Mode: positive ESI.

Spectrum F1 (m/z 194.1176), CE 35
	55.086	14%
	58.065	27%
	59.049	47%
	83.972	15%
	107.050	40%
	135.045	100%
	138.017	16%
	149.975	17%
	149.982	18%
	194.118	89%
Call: Ion formula C11H16NO2+; adduct and structure open. It comes off at 633 s.
Chance of each structure for C11H16NO2 [M]+: (4-carboxyphenyl)methyl-trimethylazanium, C[N+](C)(C)Cc1ccc(C(=O)O)cc1, p=0.33; other, p=0.67
Peak assignments: m/z 194.118 C11H16NO2+ (precursor); m/z 135.045 C8H7O2+; m/z 107.050 C7H7O+; m/z 59.049 C3H7O+; m/z 58.065 C3H8N+

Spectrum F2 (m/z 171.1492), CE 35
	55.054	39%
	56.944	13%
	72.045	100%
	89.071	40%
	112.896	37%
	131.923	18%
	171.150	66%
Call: C9H19N2O+; most likely C9H18N2O as [M+H]+. No structure assigned. It comes off at 615 s.
Chance of each structure for C9H18N2O [M+H]+: 3-Cyclohexyl-1,1-dimethylurea, CN(C)C(=O)NC1CCCCC1, p=0.25; other, p=0.75
Peak assignments: m/z 171.150 C9H19N2O+ (precursor); m/z 89.071 C3H9N2O+; m/z 72.045 C3H6NO+; m/z 55.054 C4H7+

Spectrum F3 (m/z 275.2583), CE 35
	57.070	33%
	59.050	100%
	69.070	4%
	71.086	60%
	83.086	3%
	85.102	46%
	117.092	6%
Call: C16H35O3+; most likely C16H34O3 as [M+H]+. No structure assigned. It comes off at 635 s.
Chance of each structure for C16H34O3 [M+H]+: 1-(1-decoxypropan-2-yloxy)propan-2-ol, CCCCCCCCCCOCC(C)OCC(C)O, p=0.11; CC(C)CCCC(C)CCOCC(C)OCC(C)O (in silico), p=0.08; other, p=0.81
Peak assignments: m/z 117.092 C6H13O2+; m/z 85.102 C6H13+; m/z 71.086 C5H11+; m/z 59.050 C3H7O+; m/z 57.070 C4H9+

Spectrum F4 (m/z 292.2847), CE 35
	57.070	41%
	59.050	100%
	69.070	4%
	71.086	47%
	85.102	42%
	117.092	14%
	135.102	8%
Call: C16H38NO3+; most likely C16H34O3 as [M+NH4]+. No structure assigned. It comes off at 625 s.
Peak assignments: m/z 135.102 C6H15O3+; m/z 117.092 C6H13O2+; m/z 85.102 C6H13+; m/z 71.086 C5H11+; m/z 59.050 C3H7O+; m/z 57.070 C4H9+

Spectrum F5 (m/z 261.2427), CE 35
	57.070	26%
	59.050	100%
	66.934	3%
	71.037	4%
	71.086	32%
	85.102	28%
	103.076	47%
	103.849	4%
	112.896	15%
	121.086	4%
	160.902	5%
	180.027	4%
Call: C15H33O3+; most likely C15H32O3 as [M+H]+. No structure assigned. It comes off at 622 s.
Chance of each structure for C15H32O3 [M+H]+: 1-[2-(2-methoxyethoxy)ethoxy]decane, CCCCCCCCCCOCCOCCOC, p=0.45; other, p=0.55
Peak assignments: m/z 103.076 C5H11O2+; m/z 85.102 C6H13+; m/z 71.086 C5H11+; m/z 59.050 C3H7O+; m/z 57.070 C4H9+

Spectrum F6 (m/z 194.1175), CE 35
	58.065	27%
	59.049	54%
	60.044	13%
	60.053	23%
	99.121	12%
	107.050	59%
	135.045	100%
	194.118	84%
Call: Ion formula C11H16NO2+; adduct and structure open. It comes off at 618 s.
Chance of each structure for C11H16NO2 [M]+: (4-carboxyphenyl)methyl-trimethylazanium, C[N+](C)(C)Cc1ccc(C(=O)O)cc1, p=0.33; other, p=0.67
Peak assignments: m/z 194.118 C11H16NO2+ (precursor); m/z 135.045 C8H7O2+; m/z 107.050 C7H7O+; m/z 59.049 C3H7O+; m/z 58.065 C3H8N+

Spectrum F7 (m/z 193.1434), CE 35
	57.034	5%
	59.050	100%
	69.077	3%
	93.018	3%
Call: Ion formula C9H21O4+; adduct and structure open. It comes off at 616 s.
Chance of each structure for C9H20O4 [M+H]+: 2-[2-(2-hydroxypropoxy)propoxy]propan-1-ol, CC(O)COC(C)COC(C)CO, p=0.30; 3-[3-(3-hydroxypropoxy)propoxy]propan-1-ol, OCCCOCCCOCCCO, p=0.11; CC(CO)OCCCOCCCO (in silico), p=0.03; other, p=0.56
Peak assignments: m/z 59.050 C3H7O+; m/z 57.034 C3H5O+

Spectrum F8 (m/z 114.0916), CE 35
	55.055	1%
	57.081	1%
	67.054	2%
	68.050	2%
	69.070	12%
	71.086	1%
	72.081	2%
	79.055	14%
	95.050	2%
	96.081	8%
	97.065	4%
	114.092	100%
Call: Ion formula C6H12NO+; adduct and structure open. May be an in-source fragment. It comes off at 621 s.
Peak assignments: m/z 114.092 C6H12NO+ (precursor); m/z 97.065 C6H9O+; m/z 96.081 C6H10N+; m/z 79.055 C6H7+; m/z 72.081 C4H10N+; m/z 71.086 C5H11+; m/z 69.070 C5H9+; m/z 68.050 C4H6N+; m/z 67.054 C5H7+; m/z 55.055 C4H7+

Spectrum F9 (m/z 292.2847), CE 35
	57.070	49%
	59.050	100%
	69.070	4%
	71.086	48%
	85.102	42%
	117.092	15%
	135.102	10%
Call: C16H38NO3+; most likely C16H34O3 as [M+NH4]+. No structure assigned. It comes off at 619 s.
Peak assignments: m/z 135.102 C6H15O3+; m/z 117.092 C6H13O2+; m/z 85.102 C6H13+; m/z 71.086 C5H11+; m/z 69.070 C5H9+; m/z 59.050 C3H7O+; m/z 57.070 C4H9+

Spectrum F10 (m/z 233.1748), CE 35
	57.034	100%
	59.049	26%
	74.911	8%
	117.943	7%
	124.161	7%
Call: Ion formula C12H25O4+; adduct and structure open. It comes off at 632 s.
Chance of each structure for C12H26O5 [M+H-H2O]+: Tetrapropylene glycol, CC(O)COC(C)COC(C)COC(C)CO, p=0.15; other, p=0.85
Peak assignments: m/z 59.049 C3H7O+; m/z 57.034 C3H5O+

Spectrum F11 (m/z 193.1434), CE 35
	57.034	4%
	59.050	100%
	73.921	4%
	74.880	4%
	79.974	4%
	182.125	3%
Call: Ion formula C9H21O4+; adduct and structure open. It comes off at 632 s.
Chance of each structure for C9H20O4 [M+H]+: 2-[2-(2-hydroxypropoxy)propoxy]propan-1-ol, CC(O)COC(C)COC(C)CO, p=0.21; 3-[3-(3-hydroxypropoxy)propoxy]propan-1-ol, OCCCOCCCOCCCO, p=0.13; CC(CO)OCCCOCCCO (in silico), p=0.04; other, p=0.62
Peak assignments: m/z 59.050 C3H7O+

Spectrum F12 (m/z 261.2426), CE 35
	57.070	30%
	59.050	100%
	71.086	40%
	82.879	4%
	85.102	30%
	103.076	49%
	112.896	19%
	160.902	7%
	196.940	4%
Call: C15H33O3+; most likely C15H32O3 as [M+H]+. No structure assigned. Likely class: Organooxygen compounds. It comes off at 617 s.
Chance of each structure for C15H32O3 [M+H]+: 1-[2-(2-methoxyethoxy)ethoxy]decane, CCCCCCCCCCOCCOCCOC, p=0.45; other, p=0.55
Peak assignments: m/z 103.076 C5H11O2+; m/z 85.102 C6H13+; m/z 71.086 C5H11+; m/z 59.050 C3H7O+; m/z 57.070 C4H9+

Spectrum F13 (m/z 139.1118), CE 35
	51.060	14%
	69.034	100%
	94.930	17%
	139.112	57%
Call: Ion formula C9H15O+; adduct and structure open. It comes off at 635 s.
Chance of each structure for C9H14O [M+H]+: Isophorone, CC1=CC(=O)CC(C)(C)C1, p=0.37; other, p=0.63
Peak assignments: m/z 139.112 C9H15O+ (precursor); m/z 69.034 C4H5O+

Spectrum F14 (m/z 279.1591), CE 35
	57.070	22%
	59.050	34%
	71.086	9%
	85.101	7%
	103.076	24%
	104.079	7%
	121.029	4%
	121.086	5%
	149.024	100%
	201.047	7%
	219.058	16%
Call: Ion formula C16H23O4+; adduct and structure open. It comes off at 623 s.
Chance of each structure for C16H22O4 [M+H]+: Diisobutyl phthalate, CC(C)COC(=O)c1ccccc1C(=O)OCC(C)C, p=0.16; Octyl hydrogen phthalate, CCCCCCCCOC(=O)c1ccccc1C(=O)O, p=0.07; Dibutyl phthalate, CCCCOC(=O)c1ccccc1C(=O)OCCCC, p=0.05; other, p=0.72
Peak assignments: m/z 149.024 C8H5O3+; m/z 121.086 C5H13O3+; m/z 103.076 C5H11O2+; m/z 85.101 C6H13+; m/z 71.086 C5H11+; m/z 59.050 C3H7O+; m/z 57.070 C4H9+

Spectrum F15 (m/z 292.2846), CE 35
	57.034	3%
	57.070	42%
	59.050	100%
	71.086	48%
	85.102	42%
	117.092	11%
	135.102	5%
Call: C16H38NO3+; most likely C16H34O3 as [M+NH4]+. No structure assigned. It comes off at 630 s.
Peak assignments: m/z 135.102 C6H15O3+; m/z 117.092 C6H13O2+; m/z 85.102 C6H13+; m/z 71.086 C5H11+; m/z 59.050 C3H7O+; m/z 57.070 C4H9+

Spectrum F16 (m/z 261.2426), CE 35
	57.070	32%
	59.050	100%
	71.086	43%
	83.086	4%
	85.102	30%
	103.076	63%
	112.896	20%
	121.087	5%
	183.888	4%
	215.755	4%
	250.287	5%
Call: C15H33O3+; most likely C15H32O3 as [M+H]+. No structure assigned. It comes off at 628 s.
Chance of each structure for C15H32O3 [M+H]+: 1-[2-(2-methoxyethoxy)ethoxy]decane, CCCCCCCCCCOCCOCCOC, p=0.45; other, p=0.55
Peak assignments: m/z 121.087 C5H13O3+; m/z 103.076 C5H11O2+; m/z 85.102 C6H13+; m/z 83.086 C6H11+; m/z 71.086 C5H11+; m/z 59.050 C3H7O+; m/z 57.070 C4H9+

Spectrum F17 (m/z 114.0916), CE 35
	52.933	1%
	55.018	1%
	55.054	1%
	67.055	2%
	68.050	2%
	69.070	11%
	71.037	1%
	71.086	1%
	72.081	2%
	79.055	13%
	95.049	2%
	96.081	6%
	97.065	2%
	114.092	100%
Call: Ion formula C6H12NO+; adduct and structure open. It comes off at 626 s.
Peak assignments: m/z 114.092 C6H12NO+ (precursor); m/z 97.065 C6H9O+; m/z 96.081 C6H10N+; m/z 79.055 C6H7+; m/z 72.081 C4H10N+; m/z 71.086 C5H11+; m/z 69.070 C5H9+; m/z 68.050 C4H6N+; m/z 67.055 C5H7+; m/z 55.054 C4H7+; m/z 55.018 C3H3O+

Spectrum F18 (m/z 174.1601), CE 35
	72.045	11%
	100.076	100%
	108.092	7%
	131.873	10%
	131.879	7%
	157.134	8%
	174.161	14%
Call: C8H20N3O+; most likely C8H19N3O as [M+H]+. No structure assigned. It comes off at 629 s.
Chance of each structure for C8H19N3O [M+H]+: N-[3-(3-aminopropylamino)propyl]acetamide, CC(=O)NCCCNCCCN, p=0.62; other, p=0.38
Peak assignments: m/z 174.161 C8H20N3O+ (precursor); m/z 157.134 C8H17N2O+; m/z 100.076 C5H10NO+; m/z 72.045 C3H6NO+

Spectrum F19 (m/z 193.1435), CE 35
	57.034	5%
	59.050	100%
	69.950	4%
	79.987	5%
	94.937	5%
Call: Ion formula C9H21O4+; adduct and structure open. It comes off at 627 s.
Chance of each structure for C9H20O4 [M+H]+: 2-[2-(2-hydroxypropoxy)propoxy]propan-1-ol, CC(O)COC(C)COC(C)CO, p=0.30; 3-[3-(3-hydroxypropoxy)propoxy]propan-1-ol, OCCCOCCCOCCCO, p=0.10; CC(CO)OCCCOCCCO (in silico), p=0.03; other, p=0.57
Peak assignments: m/z 59.050 C3H7O+; m/z 57.034 C3H5O+

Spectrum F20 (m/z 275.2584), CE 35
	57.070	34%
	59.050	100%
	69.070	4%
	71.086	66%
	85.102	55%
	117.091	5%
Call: C16H35O3+; most likely C16H34O3 as [M+H]+. No structure assigned. It comes off at 619 s.
Chance of each structure for C16H34O3 [M+H]+: 1-(1-decoxypropan-2-yloxy)propan-2-ol, CCCCCCCCCCOCC(C)OCC(C)O, p=0.11; CC(C)CCCC(C)CCOCC(C)OCC(C)O (in silico), p=0.08; other, p=0.81
Peak assignments: m/z 117.091 C6H13O2+; m/z 85.102 C6H13+; m/z 71.086 C5H11+; m/z 59.050 C3H7O+; m/z 57.070 C4H9+

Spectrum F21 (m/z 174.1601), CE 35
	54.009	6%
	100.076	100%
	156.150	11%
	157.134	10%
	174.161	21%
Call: C8H20N3O+; most likely C8H19N3O as [M+H]+. No structure assigned. It comes off at 634 s.
Chance of each structure for C8H19N3O [M+H]+: N-[3-(3-aminopropylamino)propyl]acetamide, CC(=O)NCCCNCCCN, p=0.21; N,N-bis(3-aminopropyl)acetamide, CC(=O)N(CCCN)CCCN, p=0.08; other, p=0.71
Peak assignments: m/z 174.161 C8H20N3O+ (precursor); m/z 157.134 C8H17N2O+; m/z 156.150 C8H18N3+; m/z 100.076 C5H10NO+

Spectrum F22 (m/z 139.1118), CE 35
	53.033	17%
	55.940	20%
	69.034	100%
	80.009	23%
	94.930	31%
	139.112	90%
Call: Ion formula C9H15O+; adduct and structure open. It comes off at 629 s.
Chance of each structure for C9H14O [M+H]+: Isophorone, CC1=CC(=O)CC(C)(C)C1, p=0.37; other, p=0.63
Peak assignments: m/z 139.112 C9H15O+ (precursor); m/z 69.034 C4H5O+

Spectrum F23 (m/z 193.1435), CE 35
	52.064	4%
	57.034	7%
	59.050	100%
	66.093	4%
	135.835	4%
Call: Ion formula C9H21O4+; adduct and structure open. It comes off at 621 s.
Chance of each structure for C9H20O4 [M+H]+: 2-[2-(2-hydroxypropoxy)propoxy]propan-1-ol, CC(O)COC(C)COC(C)CO, p=0.30; CC(CO)OCCCOCCCO (in silico), p=0.03; other, p=0.67
Peak assignments: m/z 59.050 C3H7O+; m/z 57.034 C3H5O+

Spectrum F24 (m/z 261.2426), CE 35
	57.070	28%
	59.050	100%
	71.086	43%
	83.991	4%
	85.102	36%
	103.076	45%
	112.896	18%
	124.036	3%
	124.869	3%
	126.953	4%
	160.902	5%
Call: C15H33O3+; most likely C15H32O3 as [M+H]+. No structure assigned. It comes off at 633 s.
Chance of each structure for C15H32O3 [M+H]+: 1-[2-(2-methoxyethoxy)ethoxy]decane, CCCCCCCCCCOCCOCCOC, p=0.45; other, p=0.55
Peak assignments: m/z 103.076 C5H11O2+; m/z 85.102 C6H13+; m/z 71.086 C5H11+; m/z 59.050 C3H7O+; m/z 57.070 C4H9+

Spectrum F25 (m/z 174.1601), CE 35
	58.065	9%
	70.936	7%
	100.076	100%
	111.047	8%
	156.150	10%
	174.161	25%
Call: C8H20N3O+; most likely C8H19N3O as [M+H]+. No structure assigned. It comes off at 623 s.
Peak assignments: m/z 174.161 C8H20N3O+ (precursor); m/z 156.150 C8H18N3+; m/z 100.076 C5H10NO+; m/z 58.065 C3H8N+

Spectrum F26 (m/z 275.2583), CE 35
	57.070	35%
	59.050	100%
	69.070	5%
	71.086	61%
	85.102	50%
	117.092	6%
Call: C16H35O3+; most likely C16H34O3 as [M+H]+. No structure assigned. It comes off at 624 s.
Chance of each structure for C16H34O3 [M+H]+: 1-(1-decoxypropan-2-yloxy)propan-2-ol, CCCCCCCCCCOCC(C)OCC(C)O, p=0.11; CC(C)CCCC(C)CCOCC(C)OCC(C)O (in silico), p=0.08; other, p=0.81
Peak assignments: m/z 117.092 C6H13O2+; m/z 85.102 C6H13+; m/z 71.086 C5H11+; m/z 69.070 C5H9+; m/z 59.050 C3H7O+; m/z 57.070 C4H9+

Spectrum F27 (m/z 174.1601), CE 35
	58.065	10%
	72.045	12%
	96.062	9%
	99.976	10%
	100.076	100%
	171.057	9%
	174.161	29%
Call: C8H20N3O+; most likely C8H19N3O as [M+H]+. No structure assigned. It comes off at 618 s.
Chance of each structure for C8H19N3O [M+H]+: N-[3-(3-aminopropylamino)propyl]acetamide, CC(=O)NCCCNCCCN, p=0.62; other, p=0.38
Peak assignments: m/z 174.161 C8H20N3O+ (precursor); m/z 100.076 C5H10NO+; m/z 72.045 C3H6NO+; m/z 58.065 C3H8N+

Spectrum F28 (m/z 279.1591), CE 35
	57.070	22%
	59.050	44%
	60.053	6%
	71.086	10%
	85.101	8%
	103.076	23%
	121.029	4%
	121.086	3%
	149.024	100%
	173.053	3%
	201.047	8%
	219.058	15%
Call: Ion formula C16H23O4+; adduct and structure open. It comes off at 628 s.
Chance of each structure for C16H22O4 [M+H]+: Dibutyl phthalate, CCCCOC(=O)c1ccccc1C(=O)OCCCC, p=0.30; Diisobutyl phthalate, CC(C)COC(=O)c1ccccc1C(=O)OCC(C)C, p=0.07; Octyl hydrogen phthalate, CCCCCCCCOC(=O)c1ccccc1C(=O)O, p=0.06; other, p=0.57
Peak assignments: m/z 149.024 C8H5O3+; m/z 121.029 C7H5O2+; m/z 103.076 C5H11O2+; m/z 85.101 C6H13+; m/z 71.086 C5H11+; m/z 59.050 C3H7O+; m/z 57.070 C4H9+

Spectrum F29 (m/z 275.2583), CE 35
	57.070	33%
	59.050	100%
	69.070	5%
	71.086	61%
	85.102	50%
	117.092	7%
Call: C16H35O3+; most likely C16H34O3 as [M+H]+. No structure assigned. It comes off at 630 s.
Chance of each structure for C16H34O3 [M+H]+: 1-(1-decoxypropan-2-yloxy)propan-2-ol, CCCCCCCCCCOCC(C)OCC(C)O, p=0.11; CC(C)CCCC(C)CCOCC(C)OCC(C)O (in silico), p=0.08; other, p=0.81
Peak assignments: m/z 117.092 C6H13O2+; m/z 85.102 C6H13+; m/z 71.086 C5H11+; m/z 69.070 C5H9+; m/z 59.050 C3H7O+; m/z 57.070 C4H9+

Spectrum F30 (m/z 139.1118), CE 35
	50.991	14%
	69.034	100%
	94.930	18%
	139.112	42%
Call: Ion formula C9H15O+; adduct and structure open. It comes off at 624 s.
Chance of each structure for C9H14O [M+H]+: Isophorone, CC1=CC(=O)CC(C)(C)C1, p=0.37; other, p=0.63
Peak assignments: m/z 139.112 C9H15O+ (precursor); m/z 69.034 C4H5O+

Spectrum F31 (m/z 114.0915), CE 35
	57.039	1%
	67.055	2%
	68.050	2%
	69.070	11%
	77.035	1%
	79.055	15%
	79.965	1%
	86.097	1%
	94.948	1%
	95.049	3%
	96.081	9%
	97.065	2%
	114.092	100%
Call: [M+H]+, C6H11NO, O=C1CCCCCN1, Caprolactam [level 2] The isomer Cyclohexanone oxime (ON=C1CCCCC1) fits about as well. It comes off at 631 s.
Peak assignments: m/z 114.092 C6H12NO+ (precursor); m/z 97.065 C6H9O+; m/z 96.081 C6H10N+; m/z 86.097 C5H12N+; m/z 79.055 C6H7+; m/z 69.070 C5H9+; m/z 68.050 C4H6N+; m/z 67.055 C5H7+

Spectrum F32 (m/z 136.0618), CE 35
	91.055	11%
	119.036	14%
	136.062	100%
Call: Ion formula C5H6N5+; adduct and structure open. It comes off at 618 s.
Peak assignments: m/z 136.062 C5H6N5+ (precursor); m/z 119.036 C5H3N4+

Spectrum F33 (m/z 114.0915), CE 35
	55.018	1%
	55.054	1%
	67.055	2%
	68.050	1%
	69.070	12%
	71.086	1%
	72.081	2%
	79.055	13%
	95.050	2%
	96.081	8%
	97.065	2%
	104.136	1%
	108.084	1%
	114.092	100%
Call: Ion formula C6H12NO+; adduct and structure open. May be an in-source fragment. It comes off at 615 s.
Peak assignments: m/z 114.092 C6H12NO+ (precursor); m/z 97.065 C6H9O+; m/z 96.081 C6H10N+; m/z 79.055 C6H7+; m/z 72.081 C4H10N+; m/z 71.086 C5H11+; m/z 69.070 C5H9+; m/z 68.050 C4H6N+; m/z 67.055 C5H7+; m/z 55.054 C4H7+; m/z 55.018 C3H3O+

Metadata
Species: Vibrio cholerae
MS platform: Thermo Fusion Orbitrap
Material: bacterial cells
Strain: N16961 background
Method: hilic pos
Sample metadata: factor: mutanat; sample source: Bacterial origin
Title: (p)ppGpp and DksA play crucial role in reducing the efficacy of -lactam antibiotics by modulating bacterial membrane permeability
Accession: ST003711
